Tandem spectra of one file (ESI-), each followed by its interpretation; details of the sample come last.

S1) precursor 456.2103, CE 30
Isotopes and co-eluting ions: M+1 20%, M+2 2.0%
456.2101 999 C19H30N5O8- precursor
438.1995 608 C19H28N5O7- (loss of H2O)
426.2367 50
394.2097 39 C18H28N5O5- (loss of CH2O3)
381.1780 325 C17H25N4O6- (loss of C2H5NO2)
363.1673 206 C17H23N4O5- (loss of C2H7NO3)
337.1882 104 C16H25N4O4- (loss of C3H5NO4)
327.1678 223 C14H23N4O5- (loss of C5H7NO3)
319.1778 177 C16H23N4O3- (loss of C3H7NO5)
270.1461 339 C12H20N3O4- (loss of C7H10N2O4)
264.0994 58 C12H14N3O4- (loss of C7H16N2O4)
226.1563 199 C11H20N3O2-
185.0570 140 C7H9N2O4-
184.0729 253 C7H10N3O3-
167.0464 136 C7H7N2O3-
141.0671 62 C6H9N2O2-
128.0355 64 C5H6NO3-
127.0515 83 C5H7N2O2-
125.0355 42 C5H5N2O2-
124.0405 50 C6H6NO2-
78.9591 103
74.0248 188 C2H4NO2-
Which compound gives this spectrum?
Ion C19H30N5O8-, likely [M-H]- of C19H31N5O8; structure open. Class: Polypeptides. Estimated probability 1.00. Elutes at 2.9 min.

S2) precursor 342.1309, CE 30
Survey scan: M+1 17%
342.1313 275 C14H20N3O7- precursor
298.1416 125 C13H20N3O5- (loss of CO2)
227.1038 391 C10H15N2O4- (loss of C4H5NO3)
226.1199 999 C10H16N3O3- (loss of C4H4O4)
209.0937 105 C10H13N2O3- (loss of C4H7NO4)
208.1320 36
208.1095 374 C10H14N3O2- (loss of C4H6O5)
185.0936 38
132.0305 246 C4H6NO4-
128.0357 102 C5H6NO3-
127.0517 40 C5H7N2O2-
115.0038 430 C4H3O4-
114.0563 70 C5H8NO2-
88.0407 139 C3H6NO2-
71.0139 70 C3H3O2-
Identity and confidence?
Ion C14H20N3O7-, likely [M-H]- of C14H21N3O7; structure open. Estimated probability 0.99. Elutes at 2.9 min.

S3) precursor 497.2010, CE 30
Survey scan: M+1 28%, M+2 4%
497.2000 351 C20H29N6O9- precursor
479.1898 62 C20H27N6O8- (loss of H2O)
467.1897 999 C19H27N6O8- (loss of CH2O)
329.1473 79 C13H21N4O6- (loss of C7H8N2O3)
313.1149 34
311.1365 41 C13H19N4O5- (loss of C7H10N2O4)
299.1363 364 C12H19N4O5- (loss of C8H10N2O4)
281.1257 242 C12H17N4O4-
277.1309 47 C13H17N4O3-
264.0990 99 C12H14N3O4-
242.0784 67 C9H12N3O5-
241.0703 43
228.0991 39
185.0569 73 C7H9N2O4-
184.0728 44 C7H10N3O3-
171.0775 35
167.0464 56 C7H7N2O3-
145.0619 46 C5H9N2O3-
Annotation?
Ion C20H29N6O9-, likely [M-H]- of C20H30N6O9; structure open. Estimated probability 0.93. Elutes at 2.9 min.

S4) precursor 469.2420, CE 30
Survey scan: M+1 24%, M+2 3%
469.2422 999 C20H33N6O7- precursor
425.2525 19 C19H33N6O5- (loss of CO2)
394.2102 88 C18H28N5O5- (loss of C2H5NO2)
350.2226 25
323.1738 19
299.1367 52 C12H19N4O5- (loss of C8H14N2O2)
257.1627 37 C11H21N4O3-
255.1465 86 C11H19N4O3-
244.1296 40 C10H18N3O4-
243.1465 193 C10H19N4O3-
242.1148 231 C10H16N3O4-
226.1194 38 C10H16N3O3-
224.1050 18
198.1249 135 C9H16N3O2-
186.1251 48 C8H16N3O2-
185.0934 31 C8H13N2O3-
180.1141 19 C9H14N3O-
171.0779 23 C7H11N2O3-
167.0831 60 C8H11N2O2-
145.0619 33 C5H9N2O3-
87.0564 49 C3H7N2O-
74.0247 221 C2H4NO2-
Best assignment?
Ion C20H33N6O7-, likely [M-H]- of C20H34N6O7; structure open. Class: Polypeptides. Estimated probability 0.97. Elutes at 2.9 min.
Structure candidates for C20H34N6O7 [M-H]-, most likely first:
CC(N)C(=O)NC(C(=O)NCC(=O)N1CCCC1C(=O)NC(C)C(=O)NCC(=O)O)C(C)C (in silico): 10%
other: 90%

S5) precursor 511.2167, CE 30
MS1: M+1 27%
511.2164 142 C21H31N6O9- precursor
468.1905 31
467.1897 999 C19H27N6O8- (loss of C2H4O)
392.1583 75 C17H22N5O6- (loss of C4H9NO3)
304.0613 97 C18H10NO4-
299.1363 75 C12H19N4O5-
242.1153 96 C10H16N3O4-
241.0950 54 C9H13N4O4-
167.0462 63 C7H7N2O3-
128.0352 46 C5H6NO3-
127.0515 64 C5H7N2O2-
Identity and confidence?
Ion C21H31N6O9-, likely [M-H]- of C21H32N6O9; structure open. Class: Polypeptides. Estimated probability 1.00. Elutes at 2.9 min.

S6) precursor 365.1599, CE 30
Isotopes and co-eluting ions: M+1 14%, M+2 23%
329.2336 46
329.1833 999 C14H25N4O5- (loss of HCl)
285.1945 97
254.1511 49 C12H20N3O3- (loss of C2H6ClNO2)
228.1720 33
180.1032 35
173.0928 51 C7H13N2O3- (loss of C7H13ClN2O2)
74.0247 265 C2H4NO2-
73.0408 116 C2H5N2O-
What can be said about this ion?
Ion C14H26ClN4O5-, likely [M+Cl]- of C14H26N4O5; structure open. Class: Polypeptides. Estimated probability 0.99. Elutes at 2.9 min.
Structure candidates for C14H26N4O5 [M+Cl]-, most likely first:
CC(C)C(NC(=O)CN)C(=O)NC(C(=O)NCC(=O)O)C(C)C (in silico): 12%
other: 88%

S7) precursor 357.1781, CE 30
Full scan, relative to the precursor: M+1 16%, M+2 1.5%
357.1781 500 C15H25N4O6- precursor
313.1889 55 C14H25N4O4- (loss of CO2)
282.1462 50 C13H20N3O4- (loss of C2H5NO2)
256.1667 46 C12H22N3O3- (loss of C3H3NO3)
228.1357 34
225.1252 30
200.1407 64 C9H18N3O2- (loss of C6H7NO4)
187.1086 70 C8H15N2O3- (loss of C7H10N2O3)
187.0726 999 C7H11N2O4- (loss of C8H14N2O2)
182.1187 35
169.0984 272 C8H13N2O2- (loss of C7H12N2O4)
143.0827 382 C6H11N2O2-
130.0510 93 C5H8NO3-
129.0671 31
125.0722 81 C6H9N2O-
74.0248 247 C2H4NO2-
73.0408 35
Best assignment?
Ion formula C15H25N4O6-; adduct and structure open. Class: Carboxylic acids and derivatives. Estimated probability 0.99. Elutes at 2.8 min.

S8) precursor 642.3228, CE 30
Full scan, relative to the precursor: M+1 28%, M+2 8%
642.3225 339 C26H44N9O10- precursor
624.3114 108 C26H42N9O9- (loss of H2O)
472.2161 41 C18H30N7O8- (loss of C8H14N2O2)
357.1777 260
300.1574 76
299.1720 56
284.1364 421 C11H18N5O4-
242.1155 45
187.0727 54 C7H11N2O4-
173.1043 77 C6H13N4O2-
128.0354 999 C5H6NO3-
110.0248 88 C5H4NO2-
78.9590 71
Best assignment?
Ion formula C26H44N9O10-; adduct and structure open. Estimated probability 0.99. Elutes at 2.8 min.

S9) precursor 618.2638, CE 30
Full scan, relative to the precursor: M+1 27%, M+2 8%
618.2629 198 C25H40N5O13- precursor
600.2503 36
574.2375 208 C23H36N5O12- (loss of C2H4O)
489.2229 65
445.1947 108 C18H29N4O9- (loss of C7H11NO4)
386.1189 40
316.1514 48 C13H22N3O6-
257.0782 319 C10H13N2O6-
239.0677 225 C10H11N2O5-
211.0727 68 C9H11N2O4-
187.1089 47 C8H15N2O3-
167.0465 104 C7H7N2O3-
146.0461 103 C5H8NO4-
130.0874 41 C6H12NO2-
128.0354 999 C5H6NO3-
78.9591 35
Which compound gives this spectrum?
Ion C25H40N5O13-, likely [M-H]- of C25H41N5O13; structure open. Class: Polypeptides. Estimated probability 0.99. Elutes at 2.8 min.

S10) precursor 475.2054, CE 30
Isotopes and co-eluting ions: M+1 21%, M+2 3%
475.2055 206 C19H31N4O10- precursor
413.1641 48
239.0673 88 C10H11N2O5-
229.0833 113 C9H13N2O5-
227.1040 875 C10H15N2O4-
185.0570 105 C7H9N2O4-
183.1142 56 C9H15N2O2-
166.0877 37
128.0354 999 C5H6NO3-
What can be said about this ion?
Ion C19H31N4O10-, likely [M-H]- of C19H32N4O10; structure open. Class: Polypeptides. Estimated probability 0.99. Elutes at 2.9 min.
Structure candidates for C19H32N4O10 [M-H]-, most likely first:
CC(C)C(NC(=O)C(CCC(=O)O)NC(=O)C(CCC(=O)O)NC(=O)C(N)C(C)O)C(=O)O (in silico): 19%
other: 81%

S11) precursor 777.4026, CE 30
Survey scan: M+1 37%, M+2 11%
777.4019 999 C33H53N12O10- precursor
760.3809 25
736.3843 9
735.3799 127 C32H51N10O10- (loss of CH2N2)
717.3687 10 C32H49N10O9- (loss of CH4N2O)
603.2879 10
552.2908 66 C23H38N9O7-
496.2707 9
495.2685 186
466.2438 11 C21H28N11O2-
453.2456 22
451.2802 10
398.2168 12
395.2059 30
327.1786 28 C13H23N6O4-
298.1541 15 C13H16N9-
270.1578 65 C11H20N5O3-
241.1329 8
228.1362 14 C10H18N3O3-
224.1049 8 C10H14N3O3-
173.1045 20 C6H13N4O2-
170.0941 11 C7H12N3O2-
Which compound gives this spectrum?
Ion C33H53N12O10-, likely [M-H]- of C33H54N12O10; structure open. Class: Polypeptides. Estimated probability 0.93. Elutes at 2.8 min.

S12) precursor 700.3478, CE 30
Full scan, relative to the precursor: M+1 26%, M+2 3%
700.3463 999 C34H47FN7O8- precursor
683.3254 54
682.3371 145 C34H45FN7O7- (loss of H2O)
658.3255 39 C33H45FN5O8- (loss of CH2N2)
583.2952 89
530.2396 63 C21H33FN7O8- (loss of C13H14)
514.2846 39 C27H37FN5O4- (loss of C7H10N2O4)
415.2021 52 C26H27N2O3-
414.1979 64 C26H25FN3O-
358.1802 121 C17H21FN7O-
357.1789 159
356.1936 95 C15H26N5O5-
342.1606 256 C22H20N3O-
341.1579 361 C13H21N6O5-
285.1415 40
284.1369 64
230.1272 39 C5H17FN5O4-
223.1193 54
185.0569 87 C7H9N2O4-
129.0387 36
128.0355 172 C5H6NO3-
110.0250 49
What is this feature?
Ion C34H47FN7O8-; neutral C34H48FN7O8, RDBE 14; structure open. Elutes at 2.8 min.

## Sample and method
Organism or sample type: Lacticaseibacillus casei
Instrument: Thermo Orbitrap Exploris 120
Study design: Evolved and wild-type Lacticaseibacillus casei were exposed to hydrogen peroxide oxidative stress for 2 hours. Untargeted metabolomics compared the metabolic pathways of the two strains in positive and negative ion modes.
Treatment: hydrogen peroxide oxidative stress
Dose: 1.5 mM
Genotype: evolved strain
Method: negative ion mode, reversed phase
Time: 2 hours
Medium: MRS
Material: bacterial cells
Dataset: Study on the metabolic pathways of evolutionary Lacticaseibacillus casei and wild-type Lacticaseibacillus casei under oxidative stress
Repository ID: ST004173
